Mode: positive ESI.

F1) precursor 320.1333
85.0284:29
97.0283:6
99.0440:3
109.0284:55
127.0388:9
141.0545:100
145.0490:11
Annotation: Ion C13H22NO8+, likely [M+NH4]+ of C13H18O8; structure open. Likely class: Organooxygen compounds. (p = 0.98). Eluted at 0.5 min.
Peak formulas, by exact mass: 85.0284: C4H5O2+; 97.0283: C5H5O2+; 109.0284: C6H5O2+; 127.0388: C6H7O3+; 141.0545: C7H9O3+; 145.0490: C6H9O4+
Ranked candidates for C13H18O8 [M+NH4]+: 0.26 Methoxybenzenediol + O-Hex, COc1cc(O)ccc1OC1OC(CO)C(O)C(O)C1O; 0.13 COc1cc(O)cc(OC2OC(CO)C(O)C(O)C2O)c1; 0.12 Tachioside, COc1cc(OC2OC(CO)C(O)C(O)C2O)ccc1O; 0.07 COc1ccc(O)c(OC2OC(CO)C(O)C(O)C2O)c1; 0.06 COc1c(O)cccc1OC1OC(CO)C(O)C(O)C1O; 0.36 not listed

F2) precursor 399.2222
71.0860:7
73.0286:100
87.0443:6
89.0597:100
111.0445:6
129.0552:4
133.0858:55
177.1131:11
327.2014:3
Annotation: Ion C17H35O10+, likely [M+H]+ of C17H34O10; structure open. (p = 0.93). Eluted at 0.5 min.
Peak formulas, by exact mass: 71.0860: C5H11+; 73.0286: C3H5O2+; 87.0443: C4H7O2+; 89.0597: C4H9O2+; 111.0445: C6H7O2+; 133.0858: C6H13O3+; 177.1131: C8H17O4+
Ranked candidates for C17H34O10 [M+H]+: 0.17 O=COCCOCCOCCOCCOCCOCCOCCOCCO (in silico); 0.15 O=C(O)CCOCCOCCOCCOCCOCCOCCOCCO; 0.68 not listed

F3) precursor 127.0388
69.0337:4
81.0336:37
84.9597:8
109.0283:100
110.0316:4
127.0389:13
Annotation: Ion formula C6H7O3+; adduct and structure open. (p = 1.00). Eluted at 0.6 min.
Peak formulas, by exact mass: 81.0336: C5H5O+ (loss of CH2O2); 109.0283: C6H5O2+ (loss of H2O); 127.0389: C6H7O3+ (precursor)

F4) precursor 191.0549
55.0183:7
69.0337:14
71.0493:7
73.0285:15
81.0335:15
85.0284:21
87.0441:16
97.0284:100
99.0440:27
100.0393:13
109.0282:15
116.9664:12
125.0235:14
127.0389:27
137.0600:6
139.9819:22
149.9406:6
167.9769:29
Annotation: Ion formula C7H11O6+; adduct and structure open. (p = 0.99). Eluted at 0.6 min.
Peak formulas, by exact mass: 55.0183: C3H3O+; 69.0337: C4H5O+; 71.0493: C4H7O+; 73.0285: C3H5O2+; 81.0335: C5H5O+; 85.0284: C4H5O2+; 87.0441: C4H7O2+; 97.0284: C5H5O2+ (loss of C2H6O4); 99.0440: C5H7O2+ (loss of C2H4O4); 109.0282: C6H5O2+ (loss of CH6O4); 125.0235: C6H5O3+ (loss of CH6O3); 127.0389: C6H7O3+ (loss of CH2O2 + H2O)

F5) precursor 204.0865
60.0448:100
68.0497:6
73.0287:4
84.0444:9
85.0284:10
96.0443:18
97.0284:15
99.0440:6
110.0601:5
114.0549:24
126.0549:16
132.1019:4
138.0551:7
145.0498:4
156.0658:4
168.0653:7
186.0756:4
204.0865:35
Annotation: Ion formula C8H14NO5+; adduct and structure open. (p = 1.00). Eluted at 0.6 min.
Peak formulas, by exact mass: 60.0448: C2H6NO+; 68.0497: C4H6N+; 73.0287: C3H5O2+; 84.0444: C4H6NO+; 85.0284: C4H5O2+; 96.0443: C5H6NO+; 97.0284: C5H5O2+; 99.0440: C5H7O2+; 110.0601: C6H8NO+ (loss of C2H6O4); 114.0549: C5H8NO2+ (loss of C3H6O3); 126.0549: C6H8NO2+ (loss of C2H6O3); 132.1019: C6H14NO2+ (loss of C2O3); 138.0551: C7H8NO2+ (loss of CH6O3); 145.0498: C6H9O4+ (loss of C2H5NO); 156.0658: C7H10NO3+ (loss of CH4O2); 168.0653: C8H10NO3+ (loss of 2 H2O); 186.0756: C8H12NO4+ (loss of H2O); 204.0865: C8H14NO5+ (precursor)

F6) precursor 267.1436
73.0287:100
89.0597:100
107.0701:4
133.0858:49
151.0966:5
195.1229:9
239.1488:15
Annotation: Ion C11H23O7+, likely [M+H]+ of C11H22O7; structure open. (p = 0.99). Eluted at 0.6 min.
Peak formulas, by exact mass: 73.0287: C3H5O2+; 89.0597: C4H9O2+; 107.0701: C4H11O3+; 133.0858: C6H13O3+; 151.0966: C6H15O4+; 195.1229: C8H19O5+ (loss of C3H4O2); 239.1488: C10H23O6+ (loss of CO)
Ranked candidates for C11H22O7 [M+H]+: 0.22 O=COCCOCCOCCOCCOCCO (in silico); 0.78 not listed

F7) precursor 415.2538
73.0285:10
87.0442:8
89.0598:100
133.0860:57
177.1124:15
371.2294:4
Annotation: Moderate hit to Nonaethylene glycol, OCCOCCOCCOCCOCCOCCOCCOCCOCCO; C18H38O10 as [M+H]+. The formula is firmer than the structure. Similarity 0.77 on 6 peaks. Eluted at 0.6 min.
Peak formulas, by exact mass: 87.0442: C4H7O2+; 89.0598: C4H9O2+; 133.0860: C6H13O3+; 177.1124: C8H17O4+; 371.2294: C16H35O9+ (loss of C2H4O)

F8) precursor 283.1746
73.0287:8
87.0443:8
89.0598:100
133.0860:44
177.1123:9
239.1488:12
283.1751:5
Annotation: Putatively Hexaethylene glycol (C12H26O7, [M+H]+): C(O)COCCOCCOCCOCCOCCO. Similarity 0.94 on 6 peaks. Eluted at 0.7 min.
Peak formulas, by exact mass: 87.0443: C4H7O2+; 89.0598: C4H9O2+; 133.0860: C6H13O3+; 177.1123: C8H17O4+; 239.1488: C10H23O6+ (loss of C2H4O); 283.1751: C12H27O7+ (precursor)

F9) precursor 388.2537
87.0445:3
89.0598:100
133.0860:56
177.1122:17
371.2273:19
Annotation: C16H34O9, seen as [M+NH4]+; assigned to Octaethylene glycol, OCCOCCOCCOCCOCCOCCOCCOCCO. (p = 0.91). Eluted at 0.7 min.
Peak formulas, by exact mass: 89.0598: C4H9O2+; 133.0860: C6H13O3+; 177.1122: C8H17O4+; 371.2273: C16H35O9+ (loss of NH3)
Ranked candidates for C16H34O9 [M+NH4]+: 0.91 Octaethylene glycol, OCCOCCOCCOCCOCCOCCOCCOCCO; 0.09 not listed

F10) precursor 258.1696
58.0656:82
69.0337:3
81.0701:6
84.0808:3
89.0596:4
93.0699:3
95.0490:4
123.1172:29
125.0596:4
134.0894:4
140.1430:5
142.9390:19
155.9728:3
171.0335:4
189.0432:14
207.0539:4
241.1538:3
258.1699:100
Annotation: Ion formula C13H24NO4+; adduct and structure open. (p = 1.00). Eluted at 0.7 min.
Peak formulas, by exact mass: 58.0656: C3H8N+; 81.0701: C6H9+; 89.0596: C4H9O2+; 95.0490: C6H7O+; 123.1172: C9H15+; 125.0596: C7H9O2+; 140.1430: C9H18N+; 258.1699: C13H24NO4+ (precursor)
Ranked candidates for C13H23NO4 [M+H]+: 0.24 4-oxo-4-(2,2,6,6-tetramethylpiperidin-4-yl)oxybutanoic acid, CC1(C)CC(OC(=O)CCC(=O)O)CC(C)(C)N1; 0.04 COC(=O)CC(=O)OC1CC(C)(C)NC(C)(C)C1; 0.72 not listed

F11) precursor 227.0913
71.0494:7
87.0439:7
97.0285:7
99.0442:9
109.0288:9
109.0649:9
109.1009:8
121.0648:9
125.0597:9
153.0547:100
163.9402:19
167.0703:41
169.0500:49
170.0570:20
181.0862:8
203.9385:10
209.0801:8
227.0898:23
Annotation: Ion C11H15O5+, likely [M+H]+ of C11H14O5; structure open. (p = 0.92). Eluted at 0.8 min.
Peak formulas, by exact mass: 71.0494: C4H7O+; 87.0439: C4H7O2+; 97.0285: C5H5O2+; 99.0442: C5H7O2+; 109.0288: C6H5O2+; 109.0649: C7H9O+; 109.1009: C8H13+; 121.0648: C8H9O+; 125.0597: C7H9O2+; 153.0547: C8H9O3+ (loss of C3H6O2); 167.0703: C9H11O3+ (loss of C2H4O2); 169.0500: C8H9O4+ (loss of C3H6O); 170.0570: C8H10O4+•; 181.0862: C10H13O3+ (loss of CH2O2); 209.0801: C11H13O4+ (loss of H2O); 227.0898: C11H15O5+ (precursor)
Ranked candidates for C11H14O5 [M+H]+: 0.44 2,6-dimethoxy-1-acetonylquinol, COC1=CC(=O)C=C(OC)C1(O)CC(C)=O; 0.11 (2'-oxodelitpyrone A, CCC(=O)C(O)c1c(OC)cc(=O)oc1C; 0.05 Cc1cc2c(c(=O)o1)C(O)C(O)C(C)(C)O2; 0.40 not listed

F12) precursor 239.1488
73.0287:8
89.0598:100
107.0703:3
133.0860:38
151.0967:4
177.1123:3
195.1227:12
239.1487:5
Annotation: Ion formula C10H23O6+; adduct and structure open. Possibly formed in the source. (p = 1.00). Eluted at 0.8 min.
Peak formulas, by exact mass: 73.0287: C3H5O2+; 89.0598: C4H9O2+; 133.0860: C6H13O3+; 195.1227: C8H19O5+ (loss of C2H4O); 239.1487: C10H23O6+ (precursor)

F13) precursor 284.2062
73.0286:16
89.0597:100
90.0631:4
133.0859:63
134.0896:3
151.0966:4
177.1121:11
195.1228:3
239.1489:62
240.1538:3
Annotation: Ion C12H30NO6+, likely [M+NH4]+ of C12H26O6; structure open. (p = 0.92). Eluted at 0.8 min.
Peak formulas, by exact mass: 73.0286: C3H5O2+; 89.0597: C4H9O2+; 133.0859: C6H13O3+; 239.1489: C10H23O6+ (loss of C2H7N)
Ranked candidates for C12H26O6 [M+NH4]+: 0.54 3,6,9,12,15-Pentaoxaheptadecan-1-ol, CCOCCOCCOCCOCCOCCO; 0.46 not listed

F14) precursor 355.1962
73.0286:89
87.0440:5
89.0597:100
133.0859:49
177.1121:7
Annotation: Ion C15H31O9+, likely [M+H]+ of C15H30O9; structure open. (p = 0.98). Eluted at 0.8 min.
Peak formulas, by exact mass: 73.0286: C3H5O2+; 87.0440: C4H7O2+; 89.0597: C4H9O2+; 133.0859: C6H13O3+; 177.1121: C8H17O4+
Ranked candidates for C15H30O9 [M+H]+: 0.22 O=COCCOCCOCCOCCOCCOCCOCCO (in silico); 0.78 not listed

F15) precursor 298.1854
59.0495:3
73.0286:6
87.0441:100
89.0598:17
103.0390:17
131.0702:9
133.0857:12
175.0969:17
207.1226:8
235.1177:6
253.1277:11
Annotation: Ion C12H28NO7+, likely [M+NH4]+ of C12H24O7; structure open. (p = 0.97). Eluted at 0.8 min.
Peak formulas, by exact mass: 73.0286: C3H5O2+; 87.0441: C4H7O2+; 89.0598: C4H9O2+; 103.0390: C4H7O3+; 131.0702: C6H11O3+; 133.0857: C6H13O3+; 207.1226: C9H19O5+ (loss of C3H9NO2); 235.1177: C10H19O6+ (loss of C2H9NO); 253.1277: C10H21O7+ (loss of C2H7N)
Ranked candidates for C12H24O7 [M+NH4]+: 0.19 O=CCOCCOCCOCCOCCOCCO; 0.06 1,4,7,10,13,16-hexaoxacyclooctadecan-2-ol, OC1COCCOCCOCCOCCOCCO1; 0.75 not listed

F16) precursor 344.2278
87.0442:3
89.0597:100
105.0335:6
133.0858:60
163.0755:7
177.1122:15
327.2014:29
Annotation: C14H30O8, seen as [M+NH4]+; assigned to heptaethylene glycol, OCCOCCOCCOCCOCCOCCOCCO. (p = 0.96). Eluted at 0.8 min.
Peak formulas, by exact mass: 89.0597: C4H9O2+; 105.0335: C7H5O+; 133.0858: C6H13O3+; 163.0755: C10H11O2+; 177.1122: C8H17O4+; 327.2014: C14H31O8+ (loss of NH3)
Ranked candidates for C14H30O8 [M+NH4]+: 0.96 heptaethylene glycol, OCCOCCOCCOCCOCCOCCOCCO; 0.04 not listed

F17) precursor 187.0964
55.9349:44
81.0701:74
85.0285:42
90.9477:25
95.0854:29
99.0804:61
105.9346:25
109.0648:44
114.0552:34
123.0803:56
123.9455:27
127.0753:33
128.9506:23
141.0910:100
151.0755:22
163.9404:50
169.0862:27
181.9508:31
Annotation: Ion C9H15O4+, likely [M+H]+ of C9H14O4; structure open. (p = 0.94). Eluted at 0.9 min.
Peak formulas, by exact mass: 81.0701: C6H9+; 85.0285: C4H5O2+; 95.0854: C7H11+ (loss of C2H4O4); 99.0804: C6H11O+ (loss of C3H4O3); 109.0648: C7H9O+ (loss of C2H6O3); 123.0803: C8H11O+ (loss of CH2O2 + H2O); 127.0753: C7H11O2+ (loss of C2H4O2); 141.0910: C8H13O2+ (loss of CH2O2); 151.0755: C9H11O2+ (loss of 2 H2O); 169.0862: C9H13O3+ (loss of H2O)

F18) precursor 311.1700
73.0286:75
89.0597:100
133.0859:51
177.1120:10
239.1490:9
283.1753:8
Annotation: Ion C13H27O8+, likely [M+H]+ of C13H26O8; structure open. (p = 0.98). Eluted at 0.9 min.
Peak formulas, by exact mass: 73.0286: C3H5O2+; 89.0597: C4H9O2+; 133.0859: C6H13O3+; 177.1120: C8H17O4+; 239.1490: C10H23O6+ (loss of C3H4O2); 283.1753: C12H27O7+ (loss of CO)
Ranked candidates for C13H26O8 [M+H]+: 0.58 O=COCCOCCOCCOCCOCCOCCO; 0.03 O=C(O)CCOCCOCCOCCOCCOCCO; 0.39 not listed

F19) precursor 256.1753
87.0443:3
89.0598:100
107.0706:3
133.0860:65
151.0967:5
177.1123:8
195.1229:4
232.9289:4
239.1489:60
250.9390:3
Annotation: C10H22O6, seen as [M+NH4]+; assigned to pentaethylene glycol, OCCOCCOCCOCCOCCO. (p = 0.91). Eluted at 1.0 min.
Peak formulas, by exact mass: 89.0598: C4H9O2+; 133.0860: C6H13O3+; 151.0967: C6H15O4+; 177.1123: C8H17O4+ (loss of C2H9NO2); 239.1489: C10H23O6+ (loss of NH3)
Ranked candidates for C10H22O6 [M+NH4]+: 0.91 pentaethylene glycol, OCCOCCOCCOCCOCCO; 0.09 not listed

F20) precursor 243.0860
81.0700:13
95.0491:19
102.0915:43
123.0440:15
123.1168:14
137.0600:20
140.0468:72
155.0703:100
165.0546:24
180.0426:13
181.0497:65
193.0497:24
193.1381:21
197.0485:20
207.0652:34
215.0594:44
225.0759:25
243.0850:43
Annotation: Ion C11H15O6+, likely [M+H]+ of C11H14O6; structure open. (p = 0.97). Eluted at 1.1 min.
Peak formulas, by exact mass: 81.0700: C6H9+; 95.0491: C6H7O+; 123.0440: C7H7O2+; 137.0600: C8H9O2+; 140.0468: C7H8O3+•; 155.0703: C8H11O3+ (loss of C3H4O3); 165.0546: C9H9O3+ (loss of C2H6O3); 180.0426: C9H8O4+•; 181.0497: C9H9O4+ (loss of C2H6O2); 193.0497: C10H9O4+ (loss of CH6O2); 207.0652: C11H11O4+ (loss of 2 H2O); 225.0759: C11H13O5+ (loss of H2O); 243.0850: C11H15O6+ (precursor)
Ranked candidates for C11H14O6 [M+H]+: 0.48 2,3-dihydroxy-1-(4-hydroxy-3,5-dimethoxyphenyl)propan-1-one, COc1cc(C(=O)C(O)CO)cc(OC)c1O; 0.04 methyl 2-hydroxy-2-(4-hydroxy-3,5-dimethoxyphenyl)acetate, COC(=O)C(O)c1cc(OC)c(O)c(OC)c1; 0.48 not listed

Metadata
Source given for the study: environmental samples
Acquired on: Q Exactive
Preparation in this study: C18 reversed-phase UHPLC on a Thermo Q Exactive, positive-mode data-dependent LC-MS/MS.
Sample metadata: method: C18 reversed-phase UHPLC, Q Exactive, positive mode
Project: EMP 500 Metabolomics
Repository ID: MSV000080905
